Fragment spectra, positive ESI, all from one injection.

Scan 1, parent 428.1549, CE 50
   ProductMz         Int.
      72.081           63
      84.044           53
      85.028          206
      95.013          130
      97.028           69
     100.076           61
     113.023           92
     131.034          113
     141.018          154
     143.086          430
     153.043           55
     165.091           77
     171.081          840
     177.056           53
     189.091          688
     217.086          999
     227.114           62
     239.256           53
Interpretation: C19H26NO10+; most likely C19H22O10 as [M+NH4]+. No structure assigned. Estimated probability 0.93.
Peak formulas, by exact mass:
- 217.086 C13H13O3+
- 189.091 C12H13O2+
- 177.056 C10H9O3+
- 171.081 C12H11O+
- 165.091 C10H13O2+
- 143.086 C11H11+
- 141.018 C6H5O4+
- 131.034 C5H7O4+
- 113.023 C5H5O3+
- 97.028 C5H5O2+
- 95.013 C5H3O2+
- 85.028 C4H5O2+

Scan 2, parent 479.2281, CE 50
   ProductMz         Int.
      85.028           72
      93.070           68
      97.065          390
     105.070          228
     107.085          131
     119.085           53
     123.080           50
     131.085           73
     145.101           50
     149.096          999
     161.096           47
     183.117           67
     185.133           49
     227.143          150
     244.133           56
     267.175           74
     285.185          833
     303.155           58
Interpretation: C25H35O9+; most likely C25H34O9 as [M+H]+. No structure assigned. Likely class: Steroids and steroid derivatives. Estimated probability 0.94.
Peak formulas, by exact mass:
- 285.185 C19H25O2+
- 267.175 C19H23O+
- 227.143 C16H19O+
- 185.133 C14H17+
- 183.117 C14H15+
- 161.096 C11H13O+
- 149.096 C10H13O+
- 145.101 C11H13+
- 131.085 C10H11+
- 123.080 C8H11O+
- 119.085 C9H11+
- 107.085 C8H11+
- 105.070 C8H9+
- 97.065 C6H9O+
- 93.070 C7H9+
- 85.028 C4H5O2+

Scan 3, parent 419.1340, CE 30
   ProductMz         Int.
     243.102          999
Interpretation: Ion formula probably C21H23O9+. Estimated probability 0.78.
Peak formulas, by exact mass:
- 243.102 C15H15O3+

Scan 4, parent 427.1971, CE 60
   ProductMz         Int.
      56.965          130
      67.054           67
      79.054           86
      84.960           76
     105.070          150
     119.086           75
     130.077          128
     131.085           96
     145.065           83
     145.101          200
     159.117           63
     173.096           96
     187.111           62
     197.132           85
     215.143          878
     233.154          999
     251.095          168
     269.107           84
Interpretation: Ion formula C21H31O9+; adduct and structure open. Estimated probability 0.97.
Peak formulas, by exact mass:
- 233.154 C15H21O2+
- 215.143 C15H19O+
- 197.132 C15H17+
- 187.111 C13H15O+
- 173.096 C12H13O+
- 159.117 C12H15+
- 145.101 C11H13+
- 145.065 C10H9O+
- 131.085 C10H11+
- 130.077 C10H10+•
- 119.086 C9H11+
- 105.070 C8H9+
- 79.054 C6H7+
- 67.054 C5H7+

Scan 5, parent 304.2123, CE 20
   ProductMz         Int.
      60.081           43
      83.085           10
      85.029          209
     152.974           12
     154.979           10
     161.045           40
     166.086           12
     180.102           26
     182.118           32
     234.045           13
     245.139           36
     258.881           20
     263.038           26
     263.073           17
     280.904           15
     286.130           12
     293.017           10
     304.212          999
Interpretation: Fragments are those of a acylcarnitine. Mass fits CAR 8:0;O, C15H29NO5, as [M+H]+.
Peak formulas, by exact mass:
- 304.212 C15H30NO5+ (precursor)
- 245.139 C12H21O5+
- 166.086 C9H12NO2+
- 161.045 C6H9O5+
- 85.029 C4H5O2+
- 83.085 C6H11+
- 60.081 C3H10N+

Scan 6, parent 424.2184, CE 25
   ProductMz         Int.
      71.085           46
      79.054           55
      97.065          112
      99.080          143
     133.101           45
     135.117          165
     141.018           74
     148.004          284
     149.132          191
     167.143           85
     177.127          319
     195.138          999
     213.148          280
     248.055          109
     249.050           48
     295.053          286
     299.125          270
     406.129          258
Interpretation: Ion formula C18H34NO10+; adduct and structure open. Estimated probability 0.99.
Peak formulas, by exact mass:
- 213.148 C12H21O3+
- 195.138 C12H19O2+
- 177.127 C12H17O+
- 167.143 C11H19O+
- 149.132 C11H17+
- 141.018 C6H5O4+
- 135.117 C10H15+
- 133.101 C10H13+
- 99.080 C6H11O+
- 97.065 C6H9O+
- 79.054 C6H7+
- 71.085 C5H11+

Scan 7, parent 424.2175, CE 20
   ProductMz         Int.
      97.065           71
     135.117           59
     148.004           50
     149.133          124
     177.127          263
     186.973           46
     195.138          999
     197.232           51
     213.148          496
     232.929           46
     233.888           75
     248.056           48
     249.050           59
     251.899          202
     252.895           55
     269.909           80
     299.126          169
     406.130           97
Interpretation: C18H34NO10+; most likely C18H30O10 as [M+NH4]+. No structure assigned. Estimated probability 0.96.
Peak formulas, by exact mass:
- 213.148 C12H21O3+
- 195.138 C12H19O2+
- 186.973 C2H3O10+
- 177.127 C12H17O+
- 149.133 C11H17+
- 135.117 C10H15+
- 97.065 C6H9O+

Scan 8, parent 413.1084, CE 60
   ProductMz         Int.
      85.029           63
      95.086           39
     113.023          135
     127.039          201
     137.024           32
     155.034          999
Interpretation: Ion formula probably C18H21O11+. Estimated probability 0.78.
Peak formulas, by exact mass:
- 155.034 C7H7O4+
- 127.039 C6H7O3+
- 113.023 C5H5O3+
- 85.029 C4H5O2+

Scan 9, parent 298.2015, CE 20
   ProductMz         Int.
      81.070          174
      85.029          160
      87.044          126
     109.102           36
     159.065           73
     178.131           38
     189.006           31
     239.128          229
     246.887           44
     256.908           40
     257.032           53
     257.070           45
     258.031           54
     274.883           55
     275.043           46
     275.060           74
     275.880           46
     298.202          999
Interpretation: Lipid: CAR 9:2 (C16H27NO4, [M+H]+). Double-bond position and branching are not determined.
Peak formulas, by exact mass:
- 298.202 C16H28NO4+ (precursor)
- 239.128 C13H19O4+
- 159.065 C7H11O4+
- 109.102 C8H13+
- 87.044 C4H7O2+
- 85.029 C4H5O2+
- 81.070 C6H9+

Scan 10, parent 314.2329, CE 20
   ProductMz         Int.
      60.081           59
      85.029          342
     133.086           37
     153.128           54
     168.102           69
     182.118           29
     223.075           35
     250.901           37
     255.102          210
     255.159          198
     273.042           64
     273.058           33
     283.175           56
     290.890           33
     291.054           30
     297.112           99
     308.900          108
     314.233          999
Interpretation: [M+H]+ of CAR 10:1, C17H31NO4 (rule-based lipid annotation).
Peak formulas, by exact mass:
- 314.233 C17H32NO4+ (precursor)
- 255.159 C14H23O4+
- 182.118 C10H16NO2+
- 168.102 C9H14NO2+
- 153.128 C10H17O+
- 85.029 C4H5O2+
- 60.081 C3H10N+

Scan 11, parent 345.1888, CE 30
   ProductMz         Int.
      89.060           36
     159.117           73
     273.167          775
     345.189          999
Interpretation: C15H30NaO7+; most likely C15H30O7 as [M+Na]+. No structure assigned. Estimated probability 0.98.
Peak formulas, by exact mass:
- 345.189 C15H30NaO7+ (precursor)
- 273.167 C12H26NaO5+
- 159.117 C12H15+
- 89.060 C4H9O2+
Possible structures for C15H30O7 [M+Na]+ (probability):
- CCCCOCCOCCOCCOCCOCCC(=O)O (40%)
- CC(O)COC(C)COC(C)COC(C)COCCC(=O)O (5%)
- CC(O)COC(C)COC(C)COC(C)COC(C)C(=O)O (in silico) (4%)
- none of these (51%)

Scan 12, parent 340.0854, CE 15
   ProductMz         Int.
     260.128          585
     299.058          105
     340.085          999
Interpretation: C15H18NO6S+ fits the precursor and fragments; [M+H]+ of C15H17NO6S. Structure not assigned.
Peak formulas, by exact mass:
- 340.085 C15H18NO6S+ (precursor)
- 299.058 C13H15O6S+
- 260.128 C15H18NO3+

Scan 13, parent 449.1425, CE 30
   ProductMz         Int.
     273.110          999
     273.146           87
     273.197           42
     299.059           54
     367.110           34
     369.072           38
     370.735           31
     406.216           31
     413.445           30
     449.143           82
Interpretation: Ion formula C20H26NaO10+; adduct and structure open. Another ion of the same compound would help confirm this. Estimated probability 0.97.
Peak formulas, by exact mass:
- 449.143 C20H26NaO10+ (precursor)
- 273.146 C15H22NaO3+
- 273.110 C14H18NaO4+

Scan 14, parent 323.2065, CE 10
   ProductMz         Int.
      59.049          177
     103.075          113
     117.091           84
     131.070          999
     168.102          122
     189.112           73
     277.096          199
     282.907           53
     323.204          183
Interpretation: C15H31O7+; most likely C15H30O7 as [M+H]+. No structure assigned. Estimated probability 0.95.
Peak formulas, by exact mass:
- 323.204 C15H31O7+ (precursor)
- 189.112 C9H17O4+
- 131.070 C6H11O3+
- 117.091 C6H13O2+
- 103.075 C5H11O2+
- 59.049 C3H7O+
Possible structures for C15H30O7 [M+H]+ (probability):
- CC(O)COC(C)COC(C)COC(C)COC(C)C(=O)O (in silico) (11%)
- CC(O)COC(C)COC(C)COC(C)COCCC(=O)O (4%)
- none of these (85%)

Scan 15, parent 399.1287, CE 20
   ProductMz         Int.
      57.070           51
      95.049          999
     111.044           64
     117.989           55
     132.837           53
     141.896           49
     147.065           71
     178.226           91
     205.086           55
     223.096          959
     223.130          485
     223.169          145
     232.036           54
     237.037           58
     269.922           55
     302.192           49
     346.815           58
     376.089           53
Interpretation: Ion formula C18H23O10+; adduct and structure open. Estimated probability 0.97.
Peak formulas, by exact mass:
- 223.096 C12H15O4+
- 205.086 C12H13O3+
- 147.065 C6H11O4+
- 111.044 C6H7O2+
- 95.049 C6H7O+
- 57.070 C4H9+

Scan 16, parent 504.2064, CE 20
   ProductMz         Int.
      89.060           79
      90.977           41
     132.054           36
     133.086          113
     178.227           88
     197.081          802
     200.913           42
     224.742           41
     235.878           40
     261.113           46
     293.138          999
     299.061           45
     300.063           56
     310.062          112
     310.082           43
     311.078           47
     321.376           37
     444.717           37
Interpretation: C22H34NO12+; most likely C22H30O12 as [M+NH4]+. No structure assigned. Estimated probability 0.94.
Peak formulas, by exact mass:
- 299.061 C9H15O11+
- 293.138 C16H21O5+
- 261.113 C15H17O4+
- 197.081 C10H13O4+
- 133.086 C6H13O3+
- 89.060 C4H9O2+

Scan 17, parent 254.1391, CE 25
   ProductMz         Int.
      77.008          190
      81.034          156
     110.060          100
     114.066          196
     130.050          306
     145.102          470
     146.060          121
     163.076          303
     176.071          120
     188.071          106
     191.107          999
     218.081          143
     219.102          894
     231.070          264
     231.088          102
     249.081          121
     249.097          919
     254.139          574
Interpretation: Ion formula C13H20NO4+; adduct and structure open. Estimated probability 0.97.
Peak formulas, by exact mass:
- 254.139 C13H20NO4+ (precursor)
- 219.102 C13H15O3+
- 191.107 C12H15O2+
- 188.071 C11H10NO2+
- 176.071 C10H10NO2+
- 163.076 C10H11O2+
- 145.102 C11H13+
- 81.034 C5H5O+

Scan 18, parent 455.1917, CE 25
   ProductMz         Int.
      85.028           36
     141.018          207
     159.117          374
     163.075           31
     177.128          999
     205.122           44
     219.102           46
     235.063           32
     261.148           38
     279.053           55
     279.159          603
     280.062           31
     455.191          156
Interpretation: Ion formula C22H31O10+; adduct and structure open. Estimated probability 0.99.
Peak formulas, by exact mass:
- 455.191 C22H31O10+ (precursor)
- 279.159 C16H23O4+
- 219.102 C13H15O3+
- 205.122 C13H17O2+
- 177.128 C12H17O+
- 159.117 C12H15+
- 141.018 C6H5O4+

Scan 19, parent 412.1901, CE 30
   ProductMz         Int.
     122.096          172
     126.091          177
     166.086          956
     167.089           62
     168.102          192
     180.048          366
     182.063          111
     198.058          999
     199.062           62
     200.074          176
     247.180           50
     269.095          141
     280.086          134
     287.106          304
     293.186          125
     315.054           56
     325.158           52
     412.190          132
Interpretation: Ion formula C19H30N3O5S+; adduct and structure open. Estimated probability 0.93.
Peak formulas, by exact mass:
- 412.190 C19H30N3O5S+ (precursor)
- 325.158 C16H25N2O3S+
- 293.186 C16H25N2O3+
- 287.106 C12H19N2O4S+
- 269.095 C12H17N2O3S+
- 247.180 C15H23N2O+
- 200.074 C9H14NO2S+
- 198.058 C9H12NO2S+
- 182.063 C9H12NOS+
- 180.048 C9H10NOS+
- 168.102 C9H14NO2+
- 166.086 C9H12NO2+
- 126.091 C7H12NO+
- 122.096 C8H12N+

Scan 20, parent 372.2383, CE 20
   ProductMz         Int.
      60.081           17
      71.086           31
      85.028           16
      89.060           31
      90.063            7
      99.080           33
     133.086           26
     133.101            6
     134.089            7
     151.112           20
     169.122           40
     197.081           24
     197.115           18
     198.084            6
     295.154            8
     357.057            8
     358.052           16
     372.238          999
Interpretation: [M+H]+ of CAR 12:2;O2, C19H33NO6 (rule-based lipid annotation).
Peak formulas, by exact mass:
- 372.238 C19H34NO6+ (precursor)
- 295.154 C16H23O5+
- 197.081 C10H13O4+
- 169.122 C10H17O2+
- 151.112 C10H15O+
- 133.101 C10H13+
- 133.086 C6H13O3+
- 99.080 C6H11O+
- 89.060 C4H9O2+
- 85.028 C4H5O2+
- 71.086 C5H11+
- 60.081 C3H10N+

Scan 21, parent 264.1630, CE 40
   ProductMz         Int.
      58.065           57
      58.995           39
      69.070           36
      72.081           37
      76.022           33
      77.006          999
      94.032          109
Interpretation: C12H26NO3S+ fits the precursor and fragments; [M+H]+ of C12H25NO3S. Structure not assigned.
Peak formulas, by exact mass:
- 94.032 C2H8NOS+
- 77.006 C2H5OS+
- 58.065 C3H8N+

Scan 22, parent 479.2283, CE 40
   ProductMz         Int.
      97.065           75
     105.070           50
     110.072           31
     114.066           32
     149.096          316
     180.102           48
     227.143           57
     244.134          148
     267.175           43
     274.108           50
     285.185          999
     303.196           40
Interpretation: Ion formula C25H35O9+; adduct and structure open. Estimated probability 0.94.
Peak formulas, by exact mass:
- 285.185 C19H25O2+
- 267.175 C19H23O+
- 227.143 C16H19O+
- 149.096 C10H13O+
- 105.070 C8H9+
- 97.065 C6H9O+

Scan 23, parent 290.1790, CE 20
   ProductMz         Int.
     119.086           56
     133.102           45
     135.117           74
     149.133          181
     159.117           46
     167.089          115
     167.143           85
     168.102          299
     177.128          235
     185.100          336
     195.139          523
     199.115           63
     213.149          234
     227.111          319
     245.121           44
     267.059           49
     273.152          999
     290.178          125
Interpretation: Ion formula probably C14H28NO3S+. Estimated probability 0.77.
Peak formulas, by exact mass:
- 290.178 C14H28NO3S+ (precursor)
- 273.152 C14H25O3S+
- 245.121 C12H21O3S+
- 227.111 C12H19O2S+
- 213.149 C12H21O3+
- 199.115 C11H19OS+
- 195.139 C12H19O2+
- 185.100 C10H17OS+
- 177.128 C12H17O+
- 168.102 C9H14NO2+
- 167.143 C11H19O+
- 159.117 C12H15+
- 149.133 C11H17+
- 135.117 C10H15+
- 133.102 C10H13+
- 119.086 C9H11+

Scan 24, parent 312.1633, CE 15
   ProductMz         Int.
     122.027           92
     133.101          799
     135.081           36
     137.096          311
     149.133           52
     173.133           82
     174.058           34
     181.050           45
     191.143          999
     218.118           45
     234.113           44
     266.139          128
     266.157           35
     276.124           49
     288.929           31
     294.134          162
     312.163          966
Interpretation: Ion formula C16H26NO3S+; adduct and structure open. Estimated probability 0.91.
Peak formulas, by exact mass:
- 312.163 C16H26NO3S+ (precursor)
- 234.113 C13H16NO3+
- 218.118 C13H16NO2+
- 191.143 C13H19O+
- 173.133 C13H17+
- 149.133 C11H17+
- 137.096 C9H13O+
- 133.101 C10H13+
- 122.027 C3H8NO2S+

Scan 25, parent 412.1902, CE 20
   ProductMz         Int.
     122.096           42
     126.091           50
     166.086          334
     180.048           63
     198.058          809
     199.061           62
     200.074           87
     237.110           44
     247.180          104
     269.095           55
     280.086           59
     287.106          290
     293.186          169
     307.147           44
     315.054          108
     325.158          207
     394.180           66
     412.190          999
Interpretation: Ion formula C19H30N3O5S+; adduct and structure open. Estimated probability 0.93.
Peak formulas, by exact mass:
- 412.190 C19H30N3O5S+ (precursor)
- 394.180 C19H28N3O4S+
- 325.158 C16H25N2O3S+
- 307.147 C16H23N2O2S+
- 293.186 C16H25N2O3+
- 287.106 C12H19N2O4S+
- 269.095 C12H17N2O3S+
- 247.180 C15H23N2O+
- 200.074 C9H14NO2S+
- 198.058 C9H12NO2S+
- 180.048 C9H10NOS+
- 166.086 C9H12NO2+
- 126.091 C7H12NO+
- 122.096 C8H12N+

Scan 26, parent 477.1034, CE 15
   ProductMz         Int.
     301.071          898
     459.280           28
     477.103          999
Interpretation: Ion formula C22H21O12+; adduct and structure open. Estimated probability 0.93.
Peak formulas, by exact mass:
- 477.103 C22H21O12+ (precursor)
- 301.071 C16H13O6+
Possible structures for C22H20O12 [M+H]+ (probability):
- 6-O-Methylscutellarin, COc1c(OC2OC(C(=O)O)C(O)C(O)C2O)cc2oc(-c3ccc(O)cc3)cc(=O)c2c1O (18%)
- Diosmetin 7-glucuronide, COc1ccc(-c2cc(=O)c3c(O)cc(OC4OC(C(=O)O)C(O)C(O)C4O)cc3o2)cc1O (10%)
- Cc1c(OC2OC(C(=O)O)C(O)C(O)C2O)c(O)c(O)c2c(=O)cc(-c3ccc(O)cc3)oc12 (8%)
- Chrysoeriol glucuronide, COc1cc(-c2cc(=O)c3c(O)cc(OC4OC(C(=O)O)C(O)C(O)C4O)cc3o2)ccc1O (7%)
- Cc1c(-c2ccc(O)cc2)oc2cc(OC3OC(C(=O)O)C(O)C(O)C3O)c(O)c(O)c2c1=O (7%)
- none of these (50%)

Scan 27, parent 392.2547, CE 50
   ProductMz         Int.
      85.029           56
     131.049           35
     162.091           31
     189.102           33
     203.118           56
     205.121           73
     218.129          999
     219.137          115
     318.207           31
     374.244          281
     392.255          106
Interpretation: C21H34N3O4+; most likely C21H33N3O4 as [M+H]+. No structure assigned. Estimated probability 0.82.
Peak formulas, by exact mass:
- 392.255 C21H34N3O4+ (precursor)
- 374.244 C21H32N3O3+
- 219.137 C12H17N3O+•
- 218.129 C12H16N3O+
- 203.118 C12H15N2O+
- 85.029 C4H5O2+

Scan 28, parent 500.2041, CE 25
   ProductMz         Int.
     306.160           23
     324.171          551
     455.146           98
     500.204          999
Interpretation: Ion formula C25H30N3O8+; adduct and structure open. Estimated probability 0.95.
Peak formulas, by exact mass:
- 500.204 C25H30N3O8+ (precursor)
- 455.146 C23H23N2O8+
- 324.171 C19H22N3O2+
- 306.160 C19H20N3O+

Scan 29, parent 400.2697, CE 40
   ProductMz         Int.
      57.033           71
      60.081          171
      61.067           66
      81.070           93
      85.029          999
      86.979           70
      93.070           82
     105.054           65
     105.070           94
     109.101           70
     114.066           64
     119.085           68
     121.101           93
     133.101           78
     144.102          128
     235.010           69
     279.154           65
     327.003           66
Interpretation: CAR 14:2;O2, C21H37NO6, [M+H]+; acylcarnitine by its class-specific fragments. The places of the oxygens and of any double bond are not determined.
Peak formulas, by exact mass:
- 144.102 C7H14NO2+
- 133.101 C10H13+
- 121.101 C9H13+
- 119.085 C9H11+
- 109.101 C8H13+
- 105.070 C8H9+
- 93.070 C7H9+
- 85.029 C4H5O2+
- 81.070 C6H9+
- 60.081 C3H10N+
- 57.033 C3H5O+

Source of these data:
Source given for the study: Homo sapiens
Project: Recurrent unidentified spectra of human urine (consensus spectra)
